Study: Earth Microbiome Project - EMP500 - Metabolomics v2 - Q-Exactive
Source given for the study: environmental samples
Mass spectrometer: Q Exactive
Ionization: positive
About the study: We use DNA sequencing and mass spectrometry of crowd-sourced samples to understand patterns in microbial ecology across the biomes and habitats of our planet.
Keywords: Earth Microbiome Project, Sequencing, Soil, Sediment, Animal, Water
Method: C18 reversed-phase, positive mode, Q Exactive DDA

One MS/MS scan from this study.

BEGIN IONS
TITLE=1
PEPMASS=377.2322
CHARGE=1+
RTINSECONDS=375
219.1017 100 C13H15O3+
163.0389 17 C9H7O3+
233.1174 12 C14H17O3+
303.1590 12 C18H23O4+ (loss of C4H10O)
181.0495 11 C9H9O4+
359.2219 8 C22H31O4+ (loss of H2O)
377.2325 7 C22H33O5+ precursor
141.1273 6 C9H17O+
105.0335 5 C7H5O+
123.1168 4 C9H15+
71.0494 4
69.0702 3
57.0704 3
285.1483 3
195.0286 2
81.0700 2
95.0856 2
177.0545 2
END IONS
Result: C22H33O5+; most likely C22H32O5 as [M+H]+. No structure assigned.
Candidates for C22H32O5 [M+H]+, with the chance of each: CC(C)=CCCC(C)(O)C(O)Cc1cc(C(=O)O)cc(CC=C(C)C)c1O: 0.20 | CC(C)=CCc1cc(C(=O)O)cc(CC=C(C)CCC(O)C(C)(C)O)c1O (in silico): 0.12 | CCCCCc1cc(O)c(CC2OC2(C)CCC=C(C)C)c(O)c1C(=O)O: 0.06 | C=C(C)C(O)CCC(C)=CCc1c(O)cc(CCCCC)c(C(=O)O)c1O: 0.05 | other: 0.57
